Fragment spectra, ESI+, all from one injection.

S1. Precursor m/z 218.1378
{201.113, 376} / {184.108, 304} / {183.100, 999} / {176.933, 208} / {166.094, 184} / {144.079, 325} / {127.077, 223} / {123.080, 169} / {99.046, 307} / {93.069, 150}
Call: Likely formula C10H16O4 ([M+NH4]+, ion C10H20NO4+). Estimated probability 0.91. Retention 2.1 min.
Fragment ions: 93.069 = C7H9+; 123.080 = C8H11O+ (C2H9NO3 lost); 127.077 = C7H11O2+ (C3H9NO2 lost); 183.100 = C10H15O3+ (H2O + NH3 lost); 201.113 = C10H17O4+ (NH3 lost)
Possible structures for C10H16O4 [M+NH4]+ (probability): 6,9-dioxo-decanoic acid, CC(=O)CCC(=O)CCCCC(=O)O, p=31%; 2-[1-(carboxymethyl)cyclohexyl]acetic acid, O=C(O)CC1(CC(=O)O)CCCCC1, p=5%; something else, p=64%

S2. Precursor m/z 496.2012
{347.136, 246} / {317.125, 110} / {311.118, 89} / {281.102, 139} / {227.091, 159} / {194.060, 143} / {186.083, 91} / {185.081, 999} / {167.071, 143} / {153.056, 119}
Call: Composition C20H34NO13+; not identified further. Estimated probability 0.92. Retention 2.2 min.
Fragment ions: 167.071 = C9H11O3+; 185.081 = C9H13O4+; 194.060 = C13H8NO+; 227.091 = C11H15O5+; 317.125 = C14H21O8+

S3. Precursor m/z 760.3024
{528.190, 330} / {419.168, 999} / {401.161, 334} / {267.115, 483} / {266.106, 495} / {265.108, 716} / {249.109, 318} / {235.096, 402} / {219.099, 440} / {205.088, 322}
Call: Composition C34H50NO18+; not identified further. Estimated probability 0.94. Retention 2.8 min.
Fragment ions: 235.096 = C13H15O4+; 265.108 = C14H17O5+; 267.115 = C21H15+; 401.161 = C22H25O7+; 419.168 = C22H27O8+; 528.190 = C20H34NO15+

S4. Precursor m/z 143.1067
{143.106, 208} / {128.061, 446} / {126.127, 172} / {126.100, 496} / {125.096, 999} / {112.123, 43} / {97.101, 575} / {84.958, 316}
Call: Likely formula C8H14O2 ([M+H]+, ion C8H15O2+). Estimated probability 0.95. Retention 2.8 min.
Fragment ions: 97.101 = C7H13+ (CH2O2 lost); 125.096 = C8H13O+ (H2O lost); 143.106 = precursor

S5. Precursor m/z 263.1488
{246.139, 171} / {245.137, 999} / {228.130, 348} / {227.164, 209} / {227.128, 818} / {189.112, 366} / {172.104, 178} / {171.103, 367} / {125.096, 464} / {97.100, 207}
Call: Likely formula C12H22O6 ([M+H]+, ion C12H23O6+). Class: Hydroxy acids and derivatives. Estimated probability 0.94. Retention 3.1 min.
Fragment ions: 97.100 = C7H13+; 125.096 = C8H13O+; 171.103 = C9H15O3+ (C3H8O3 lost); 189.112 = C9H17O4+ (C3H6O2 lost); 227.128 = C12H19O4+ (2 H2O lost); 245.137 = C12H21O5+ (H2O lost)

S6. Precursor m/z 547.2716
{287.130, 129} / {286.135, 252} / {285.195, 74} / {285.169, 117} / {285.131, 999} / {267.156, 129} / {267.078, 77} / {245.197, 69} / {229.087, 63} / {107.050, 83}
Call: Likely formula C12H22O6 ([2M+Na]+, ion C24H44NaO12+). This ion alone may not settle the call. Estimated probability 0.93. Retention 3.1 min.
Fragment ions: 107.050 = C7H7O+; 229.087 = C14H13O3+; 287.130 = C17H19O4+

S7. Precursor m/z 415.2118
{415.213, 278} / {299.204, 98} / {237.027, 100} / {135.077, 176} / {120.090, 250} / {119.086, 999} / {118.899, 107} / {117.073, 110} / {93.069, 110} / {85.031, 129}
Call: Composition C24H31O6+; not identified further. Estimated probability 0.92. Retention 5.3 min.
Fragment ions: 93.069 = C7H9+; 119.086 = C9H11+; 415.213 = precursor

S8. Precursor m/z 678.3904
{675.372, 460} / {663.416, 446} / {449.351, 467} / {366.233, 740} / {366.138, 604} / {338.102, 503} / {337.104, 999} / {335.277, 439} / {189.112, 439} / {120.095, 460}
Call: Ion C40H49FN7O2+; neutral C40H48FN7O2, RDBE 20; structure open. Retention 5.5 min.
Fragment ions: 189.112 = C10H13N4+; 335.277 = C22H36FO+; 337.104 = C24H14FO+

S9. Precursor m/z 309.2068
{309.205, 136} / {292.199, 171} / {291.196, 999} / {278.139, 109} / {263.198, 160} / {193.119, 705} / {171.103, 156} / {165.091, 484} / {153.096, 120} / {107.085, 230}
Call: Composition C18H29O4+; not identified further. Estimated probability 0.95. Retention 6.0 min.
Fragment ions: 107.085 = C8H11+; 165.091 = C10H13O2+; 171.103 = C9H15O3+; 263.198 = C17H27O2+ (CH2O2 lost); 291.196 = C18H27O3+ (H2O lost); 309.205 = precursor

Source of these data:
Mass spectrometer: maXis
Method: C18 positive ESI, maXis Q-TOF
Run type: blank
Project: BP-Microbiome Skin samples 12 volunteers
